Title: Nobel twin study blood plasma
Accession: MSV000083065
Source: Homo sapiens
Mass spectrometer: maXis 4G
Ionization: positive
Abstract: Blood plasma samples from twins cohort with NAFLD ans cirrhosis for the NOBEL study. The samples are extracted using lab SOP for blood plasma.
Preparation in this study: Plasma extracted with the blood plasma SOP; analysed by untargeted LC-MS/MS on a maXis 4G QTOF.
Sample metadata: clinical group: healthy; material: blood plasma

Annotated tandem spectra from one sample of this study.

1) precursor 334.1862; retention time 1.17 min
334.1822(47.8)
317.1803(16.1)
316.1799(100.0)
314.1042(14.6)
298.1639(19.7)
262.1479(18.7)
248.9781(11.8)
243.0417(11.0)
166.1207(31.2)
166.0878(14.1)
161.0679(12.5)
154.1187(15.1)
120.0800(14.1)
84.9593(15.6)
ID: Not annotated.

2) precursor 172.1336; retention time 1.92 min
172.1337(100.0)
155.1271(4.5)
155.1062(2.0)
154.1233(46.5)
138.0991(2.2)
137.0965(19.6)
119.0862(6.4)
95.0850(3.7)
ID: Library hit: gabapentin; C9H17NO2; [M+H]+; NCC1(CC(=O)O)CCCCC1.
Peak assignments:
- 172.1337 = precursor
- 155.1062 = C9H15O2+
- 154.1233 = C9H16NO+
- 137.0965 = C9H13O+
- 119.0862 = C9H11+

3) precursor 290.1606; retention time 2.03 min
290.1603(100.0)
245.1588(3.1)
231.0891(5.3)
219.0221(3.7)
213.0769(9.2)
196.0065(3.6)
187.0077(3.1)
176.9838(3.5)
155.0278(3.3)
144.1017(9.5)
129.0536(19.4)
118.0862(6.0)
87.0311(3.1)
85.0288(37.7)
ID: Fragments are those of a acylcarnitine. Mass fits CAR 6:1;O2, C13H23NO6, as [M+H]+. Only the carbons, unsaturation and extra oxygens of the chain are known.
Peak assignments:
- 213.0769 = C10H13O5+
- 144.1017 = C7H14NO2+
- 118.0862 = C5H12NO2+
- 85.0288 = C4H5O2+

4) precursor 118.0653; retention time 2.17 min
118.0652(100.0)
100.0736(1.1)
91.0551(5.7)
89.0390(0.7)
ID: Composition C8H8N+; not identified further. Possibly formed in the source.
Peak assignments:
- 118.0652 = precursor
- 91.0551 = C7H7+
- 89.0390 = C7H5+

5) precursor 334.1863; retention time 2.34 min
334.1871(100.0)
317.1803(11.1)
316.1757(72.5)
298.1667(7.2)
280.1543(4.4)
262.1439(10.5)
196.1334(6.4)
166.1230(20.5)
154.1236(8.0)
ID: Ion C15H28NO7+, likely [M+H]+ of C15H27NO7; structure open.
Peak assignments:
- 334.1871 = precursor
- 316.1757 = C15H26NO6+
- 298.1667 = C15H24NO5+
- 280.1543 = C15H22NO4+
- 262.1439 = C15H20NO3+
- 196.1334 = C11H18NO2+
- 166.1230 = C10H16NO+
- 154.1236 = C9H16NO+

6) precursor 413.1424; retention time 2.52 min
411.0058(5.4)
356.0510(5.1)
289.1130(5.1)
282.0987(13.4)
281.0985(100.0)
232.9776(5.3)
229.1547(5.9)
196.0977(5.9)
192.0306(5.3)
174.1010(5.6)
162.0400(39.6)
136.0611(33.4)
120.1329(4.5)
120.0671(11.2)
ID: C15H20N6O8, [M+H]+: N6-Threonylcarbamoyladenosine or an isomer (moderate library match). CC(O)C(NC(=O)Nc1ncnc2c1ncn2C1OC(CO)C(O)C1O)C(=O)O.
Peak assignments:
- 162.0400 = C5H8NO5+

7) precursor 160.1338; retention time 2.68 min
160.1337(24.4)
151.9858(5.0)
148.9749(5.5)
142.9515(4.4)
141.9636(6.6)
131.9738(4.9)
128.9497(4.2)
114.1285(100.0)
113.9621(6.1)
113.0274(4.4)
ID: Composition C8H18NO2+; not identified further. Likely class: Carboxylic acids and derivatives.
Peak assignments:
- 160.1337 = precursor
- 114.1285 = C7H16N+

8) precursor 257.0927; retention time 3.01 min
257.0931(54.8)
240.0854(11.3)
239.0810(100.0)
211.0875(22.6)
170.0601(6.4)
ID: Ion C14H13N2O3+, likely [M+H]+ of C14H12N2O3; structure open.
Peak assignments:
- 257.0931 = precursor
- 239.0810 = C14H11N2O2+
- 211.0875 = C13H11N2O+
- 170.0601 = C11H8NO+

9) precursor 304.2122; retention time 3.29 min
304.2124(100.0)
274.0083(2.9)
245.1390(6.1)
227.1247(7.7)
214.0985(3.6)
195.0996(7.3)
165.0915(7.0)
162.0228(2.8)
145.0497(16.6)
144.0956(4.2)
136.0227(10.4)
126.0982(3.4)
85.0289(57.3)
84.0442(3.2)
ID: Composition C15H30NO5+; not identified further.
Peak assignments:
- 304.2124 = precursor
- 245.1390 = C12H21O5+
- 165.0915 = C10H13O2+
- 145.0497 = C6H9O4+
- 85.0289 = C4H5O2+
- 84.0442 = C4H6NO+

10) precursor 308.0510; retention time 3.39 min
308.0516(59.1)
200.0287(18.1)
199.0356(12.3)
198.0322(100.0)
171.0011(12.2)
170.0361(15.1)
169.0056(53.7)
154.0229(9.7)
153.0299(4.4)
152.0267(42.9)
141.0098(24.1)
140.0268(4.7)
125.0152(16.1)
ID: Clopidogrel carboxylic acid, C15H14ClNO2S, [M+H]+, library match (level 2). SMILES O=C(O)C(c1ccccc1Cl)N1CCc2sccc2C1.
Peak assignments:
- 308.0516 = precursor
- 198.0322 = C9H9ClNO2+
- 170.0361 = C8H9ClNO+
- 169.0056 = C8H6ClO2+
- 152.0267 = C8H7ClN+
- 141.0098 = C7H6ClO+
- 140.0268 = C7H7ClN+
- 125.0152 = C7H6Cl+ chlorobenzyl

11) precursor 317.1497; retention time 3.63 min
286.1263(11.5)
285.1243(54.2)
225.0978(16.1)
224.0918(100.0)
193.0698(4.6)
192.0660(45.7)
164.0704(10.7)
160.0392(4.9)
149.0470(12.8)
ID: Ion C17H21N2O4+, likely [M+H]+ of C17H20N2O4; structure open.
Peak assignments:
- 285.1243 = C16H17N2O3+
- 224.0918 = C11H14NO4+
- 192.0660 = C10H10NO3+
- 164.0704 = C9H10NO2+
- 160.0392 = C9H6NO2+
- 149.0470 = C8H7NO2+•
Ranked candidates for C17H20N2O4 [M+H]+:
- COC(=O)C1=C(C)N=C(C)C(C(=O)OC)C1c1ccccc1N (in silico): 0.09
- COC(=O)C1=C(C)N=C(C)C(C(=O)OC)C1c1ccc(N)cc1 (in silico): 0.06
- not listed: 0.85

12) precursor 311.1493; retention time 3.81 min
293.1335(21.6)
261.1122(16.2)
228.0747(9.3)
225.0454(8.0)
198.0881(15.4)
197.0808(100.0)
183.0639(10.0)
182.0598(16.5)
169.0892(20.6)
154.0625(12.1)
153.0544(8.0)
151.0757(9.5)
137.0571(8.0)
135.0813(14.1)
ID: Composition C16H23O6+; not identified further.
Peak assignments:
- 261.1122 = C15H17O4+
- 198.0881 = C10H14O4+•
- 197.0808 = C10H13O4+
- 154.0625 = C8H10O3+•
- 153.0544 = C8H9O3+
- 151.0757 = C9H11O2+
- 135.0813 = C9H11O+

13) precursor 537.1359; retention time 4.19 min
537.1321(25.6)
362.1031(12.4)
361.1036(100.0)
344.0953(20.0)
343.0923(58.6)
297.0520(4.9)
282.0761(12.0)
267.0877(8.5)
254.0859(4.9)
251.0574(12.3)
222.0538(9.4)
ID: Ion C23H25N2O13+, likely [M+H]+ of C23H24N2O13; structure open.
Peak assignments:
- 537.1321 = precursor
- 362.1031 = C21H16NO5+
- 361.1036 = C17H17N2O7+
- 343.0923 = C17H15N2O6+
- 297.0520 = C15H9N2O5+
- 282.0761 = C16H12NO4+
- 267.0877 = C13H15O6+
- 251.0574 = C15H9NO3+•
Ranked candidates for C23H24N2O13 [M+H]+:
- COC(=O)c1c(C)nc(COC2OC(C(=O)O)C(O)C(O)C2O)c(C(=O)OC)c1-c1ccccc1[N+](=O)[O-] (in silico): 0.11
- not listed: 0.89

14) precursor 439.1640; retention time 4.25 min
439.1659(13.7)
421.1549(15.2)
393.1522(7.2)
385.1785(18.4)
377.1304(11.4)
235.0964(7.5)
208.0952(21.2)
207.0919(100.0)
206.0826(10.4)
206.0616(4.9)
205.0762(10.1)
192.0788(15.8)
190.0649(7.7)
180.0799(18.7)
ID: Composition C22H24ClN6O2+; not identified further.
Peak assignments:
- 439.1659 = precursor
- 421.1549 = C22H22ClN6O+
- 385.1785 = C22H21N6O+
- 235.0964 = C8H16ClN4O2+
- 207.0919 = C14H11N2+
- 205.0762 = C14H9N2+
- 192.0788 = C8H15ClNO2+
- 190.0649 = C14H8N+
- 180.0799 = C7H15ClNO2+

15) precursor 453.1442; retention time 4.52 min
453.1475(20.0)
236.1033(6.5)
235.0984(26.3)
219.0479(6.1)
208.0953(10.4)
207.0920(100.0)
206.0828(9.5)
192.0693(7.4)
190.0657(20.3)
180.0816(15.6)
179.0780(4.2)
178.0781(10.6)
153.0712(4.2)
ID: Ion C22H22ClN6O3+, likely [M+H]+ of C22H21ClN6O3; structure open.
Peak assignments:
- 453.1475 = precursor
- 235.0984 = C14H11N4+
- 207.0920 = C14H11N2+
- 190.0657 = C14H8N+
- 180.0816 = C13H10N+
- 178.0781 = C14H10+•
Ranked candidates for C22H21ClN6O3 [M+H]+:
- CC(O)CCc1nc(Cl)c(C(=O)O)n1Cc1ccc(-c2ccccc2-c2nn[nH]n2)cc1 (in silico): 0.09
- CCCC(O)c1nc(Cl)c(C(=O)O)n1Cc1ccc(-c2ccccc2-c2nn[nH]n2)cc1 (in silico): 0.03
- not listed: 0.88

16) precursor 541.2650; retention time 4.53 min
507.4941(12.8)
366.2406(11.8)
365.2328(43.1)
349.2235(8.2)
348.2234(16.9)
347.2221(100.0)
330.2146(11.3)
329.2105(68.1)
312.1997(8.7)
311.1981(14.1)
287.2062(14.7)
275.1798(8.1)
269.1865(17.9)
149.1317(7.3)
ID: Ion C27H41O11+, likely [M+H]+ of C27H40O11; structure open. Likely class: Steroids and steroid derivatives.
Peak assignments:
- 366.2406 = C21H34O5+•
- 365.2328 = C21H33O5+
- 349.2235 = C17H33O7+
- 347.2221 = C21H31O4+
- 329.2105 = C21H29O3+
- 275.1798 = C21H23+
Ranked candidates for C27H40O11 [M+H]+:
- CC12CCC(OC3OC(C(=O)O)C(O)C(O)C3O)CC1CCC1C2C(=O)CC2(C)C1CCC2(O)C(=O)CO: 0.35
- CC12CCC(O)CC1CCC1C2C(=O)CC2(C)C1CCC2(O)C(=O)COC1OC(C(=O)O)C(O)C(O)C1O: 0.25
- not listed: 0.40

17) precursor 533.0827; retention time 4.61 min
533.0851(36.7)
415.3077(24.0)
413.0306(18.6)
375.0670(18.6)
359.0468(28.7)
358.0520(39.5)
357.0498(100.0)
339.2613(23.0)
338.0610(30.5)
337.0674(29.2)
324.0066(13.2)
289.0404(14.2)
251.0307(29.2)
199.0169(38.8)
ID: Ion C23H23ClNaO11+, likely [M+Na]+ of C23H23ClO11; structure open. Another ion of the same compound would help confirm this.
Peak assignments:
- 533.0851 = precursor
- 357.0498 = C17H15ClNaO5+
- 289.0404 = C17H11ClNaO+
- 251.0307 = C7H13ClNaO6+
- 199.0169 = C9H8ClO3+

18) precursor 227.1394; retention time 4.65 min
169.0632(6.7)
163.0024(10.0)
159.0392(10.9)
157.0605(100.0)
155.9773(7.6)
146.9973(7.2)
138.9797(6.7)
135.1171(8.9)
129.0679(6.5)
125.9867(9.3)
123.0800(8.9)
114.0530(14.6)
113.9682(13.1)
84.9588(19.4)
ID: Composition C11H19N2O3+; not identified further.
Peak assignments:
- 157.0605 = C6H9N2O3+
- 135.1171 = C10H15+
- 123.0800 = C8H11O+
Ranked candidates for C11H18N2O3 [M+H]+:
- pentobarbital, CCCC(C)C1(CC)C(=O)NC(=O)NC1=O: 0.26
- Amobarbital, CCC1(CCC(C)C)C(=O)N=C(O)NC1=O: 0.13
- not listed: 0.61

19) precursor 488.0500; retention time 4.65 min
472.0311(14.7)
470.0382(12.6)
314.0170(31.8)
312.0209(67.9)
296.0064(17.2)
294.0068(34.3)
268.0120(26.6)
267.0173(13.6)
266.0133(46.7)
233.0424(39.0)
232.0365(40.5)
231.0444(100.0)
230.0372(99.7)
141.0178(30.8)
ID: Ion C20H20Cl2NO9+, likely [M+H]+ of C20H19Cl2NO9; structure open.
Peak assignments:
- 472.0311 = C20H18Cl2O9+•
- 312.0209 = C14H12Cl2NO3+
- 294.0068 = C11H12Cl2O5+•
- 266.0133 = C13H10Cl2NO+
- 233.0424 = C6H14ClO7+
- 232.0365 = C9H11ClNO4+
- 230.0372 = C13H9ClNO+
- 141.0178 = C6H5O4+

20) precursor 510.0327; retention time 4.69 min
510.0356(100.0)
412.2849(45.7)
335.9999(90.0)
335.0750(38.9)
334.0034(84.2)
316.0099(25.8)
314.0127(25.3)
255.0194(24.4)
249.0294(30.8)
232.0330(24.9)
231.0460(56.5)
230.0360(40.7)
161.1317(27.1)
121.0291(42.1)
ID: Ion C20H19Cl2NNaO9+, likely [M+Na]+ of C20H19Cl2NO9; structure open. Another ion of the same compound would help confirm this.
Peak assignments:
- 510.0356 = precursor
- 335.9999 = C19H8Cl2NO+
- 335.0750 = C14H16NaO8+
- 334.0034 = C16H10Cl2NO3+
- 231.0460 = C13H10ClNO+•
- 121.0291 = C7H5O2+

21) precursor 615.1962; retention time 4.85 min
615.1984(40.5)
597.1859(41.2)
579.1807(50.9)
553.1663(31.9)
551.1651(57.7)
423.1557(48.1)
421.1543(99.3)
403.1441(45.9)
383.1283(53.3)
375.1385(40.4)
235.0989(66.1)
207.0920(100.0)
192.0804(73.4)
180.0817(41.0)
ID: Level 4: C31H29F3N2O8 | [M+H]+.
Peak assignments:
- 615.1984 = precursor
- 597.1859 = C31H28F3N2O7+
- 553.1663 = C30H27F2O8+
- 421.1543 = C25H20F3N2O+
- 235.0989 = C10H16FO5+
- 207.0920 = C14H11N2+
- 192.0804 = C14H10N+

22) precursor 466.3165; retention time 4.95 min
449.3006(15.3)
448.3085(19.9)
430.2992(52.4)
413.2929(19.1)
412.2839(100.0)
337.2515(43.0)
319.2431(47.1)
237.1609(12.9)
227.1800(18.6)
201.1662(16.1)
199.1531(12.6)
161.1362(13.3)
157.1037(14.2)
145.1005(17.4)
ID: Composition C26H44NO6+; not identified further.
Peak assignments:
- 448.3085 = C26H42NO5+
- 413.2929 = C26H39NO3+•
- 412.2839 = C26H38NO3+
- 319.2431 = C24H31+
- 227.1800 = C17H23+
- 145.1005 = C11H13+

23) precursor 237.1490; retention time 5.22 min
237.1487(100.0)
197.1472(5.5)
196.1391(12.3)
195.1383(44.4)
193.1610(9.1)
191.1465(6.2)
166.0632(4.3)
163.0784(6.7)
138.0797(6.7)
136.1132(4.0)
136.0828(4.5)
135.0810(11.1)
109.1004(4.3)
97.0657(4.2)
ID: Composition C14H21O3+; not identified further.
Peak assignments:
- 237.1487 = precursor
- 195.1383 = C12H19O2+
- 135.0810 = C9H11O+
- 97.0657 = C6H9O+

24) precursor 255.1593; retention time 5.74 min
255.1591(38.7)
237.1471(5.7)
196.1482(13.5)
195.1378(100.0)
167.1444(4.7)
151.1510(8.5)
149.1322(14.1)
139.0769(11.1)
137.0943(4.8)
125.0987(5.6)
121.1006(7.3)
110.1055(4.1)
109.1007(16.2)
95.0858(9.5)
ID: Composition C14H23O4+; not identified further.
Peak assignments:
- 255.1591 = precursor
- 195.1378 = C12H19O2+
- 149.1322 = C11H17+
- 121.1006 = C9H13+
- 109.1007 = C8H13+
- 95.0858 = C7H11+

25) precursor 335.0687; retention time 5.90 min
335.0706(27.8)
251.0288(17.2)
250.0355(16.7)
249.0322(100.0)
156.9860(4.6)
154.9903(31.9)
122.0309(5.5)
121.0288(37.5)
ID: Ion C17H16ClO5+, likely [M+H]+ of C17H15ClO5; structure open.
Peak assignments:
- 335.0706 = precursor
- 249.0322 = C13H10ClO3+
- 154.9903 = C7H4ClO2+
- 121.0288 = C7H5O2+
Ranked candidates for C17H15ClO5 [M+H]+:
- CC(C)(Oc1ccc(C(=O)c2ccc(Cl)c(O)c2)cc1)C(=O)O (in silico): 0.17
- CC(C)(Oc1ccc(C(=O)c2ccc(Cl)cc2O)cc1)C(=O)O (in silico): 0.06
- not listed: 0.77

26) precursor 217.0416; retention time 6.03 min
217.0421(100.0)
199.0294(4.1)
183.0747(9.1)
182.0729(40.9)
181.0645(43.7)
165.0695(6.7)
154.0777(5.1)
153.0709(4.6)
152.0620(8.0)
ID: Composition C13H10ClO+; not identified further.
Peak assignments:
- 217.0421 = precursor
- 182.0729 = C13H10O+•
- 181.0645 = C13H9O+
- 165.0695 = C13H9+
- 154.0777 = C12H10+•
- 153.0709 = C12H9+
- 152.0620 = C12H8+•

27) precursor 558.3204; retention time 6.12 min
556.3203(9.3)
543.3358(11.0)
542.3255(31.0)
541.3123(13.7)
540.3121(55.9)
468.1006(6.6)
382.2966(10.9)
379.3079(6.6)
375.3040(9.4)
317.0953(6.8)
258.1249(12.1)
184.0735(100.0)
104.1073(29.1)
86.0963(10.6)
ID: Composition C28H49NO8P+; not identified further.
Peak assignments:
- 540.3121 = C28H47NO7P+
- 382.2966 = C22H40NO4+
- 375.3040 = C21H44O3P+
- 258.1249 = C12H21NO3P+
- 184.0735 = C5H15NO4P+
- 104.1073 = C5H14NO+
- 86.0963 = C5H12N+

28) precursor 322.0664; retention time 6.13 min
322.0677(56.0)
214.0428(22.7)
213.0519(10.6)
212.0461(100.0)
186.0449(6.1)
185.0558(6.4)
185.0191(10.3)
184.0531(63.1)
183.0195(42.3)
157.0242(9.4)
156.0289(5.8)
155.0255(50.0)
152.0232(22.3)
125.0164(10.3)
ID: Clopidogrel, C16H16ClNO2S, [M+H]+, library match (level 2). SMILES COC(=O)C(c1ccccc1Cl)N1CCc2sccc2C1.
Peak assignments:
- 322.0677 = precursor
- 214.0428 = C13H9ClN+
- 185.0191 = C9H10ClS+
- 184.0531 = C9H11ClNO+
- 155.0255 = C8H8ClO+
- 125.0164 = C7H6Cl+ chlorobenzyl

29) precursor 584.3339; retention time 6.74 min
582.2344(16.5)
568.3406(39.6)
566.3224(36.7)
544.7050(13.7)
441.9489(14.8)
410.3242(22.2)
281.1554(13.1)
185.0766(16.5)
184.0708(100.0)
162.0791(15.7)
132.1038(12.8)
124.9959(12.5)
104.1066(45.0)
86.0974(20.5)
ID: Composition C28H52NNaO8P+; not identified further. Another ion of the same compound would help confirm this.
Peak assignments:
- 566.3224 = C28H50NNaO7P+
- 410.3242 = C22H45NNaO4+
- 281.1554 = C19H21O2+
- 104.1066 = C5H14NO+
- 86.0974 = C5H12N+

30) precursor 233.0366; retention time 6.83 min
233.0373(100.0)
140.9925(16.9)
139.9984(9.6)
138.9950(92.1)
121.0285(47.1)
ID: Ion C13H10ClO2+, likely [M+H]+ of C13H9ClO2; structure open.
Peak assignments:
- 233.0373 = precursor
- 138.9950 = C7H4ClO+
- 121.0285 = C7H5O2+

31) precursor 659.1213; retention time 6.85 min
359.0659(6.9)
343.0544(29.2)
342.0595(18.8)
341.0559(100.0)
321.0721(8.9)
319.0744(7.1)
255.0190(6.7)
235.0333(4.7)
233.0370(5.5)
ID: Composition C34H30Cl2NaO8+; not identified further.
Peak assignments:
- 321.0721 = C11H19ClNaO7+

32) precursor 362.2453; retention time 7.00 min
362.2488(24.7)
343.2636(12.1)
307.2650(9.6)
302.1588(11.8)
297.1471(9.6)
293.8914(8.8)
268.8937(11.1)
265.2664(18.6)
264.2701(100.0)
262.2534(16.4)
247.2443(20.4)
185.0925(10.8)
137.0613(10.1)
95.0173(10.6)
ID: Composition C18H37NO4P+; not identified further. Likely class: Organic phosphoric acids and derivatives.
Peak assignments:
- 362.2488 = precursor
- 264.2701 = C18H34N+
- 262.2534 = C18H32N+

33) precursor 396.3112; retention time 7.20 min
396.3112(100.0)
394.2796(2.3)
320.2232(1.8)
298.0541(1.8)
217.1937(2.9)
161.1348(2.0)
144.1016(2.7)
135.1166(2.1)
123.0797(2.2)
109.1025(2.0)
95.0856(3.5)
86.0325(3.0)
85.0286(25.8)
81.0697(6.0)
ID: Composition C23H42NO4+; not identified further. Likely class: Fatty Acyls.
Peak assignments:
- 396.3112 = precursor
- 144.1016 = C7H14NO2+
- 135.1166 = C10H15+
- 123.0797 = C8H11O+
- 95.0856 = C7H11+
- 85.0286 = C4H5O2+
- 81.0697 = C6H9+
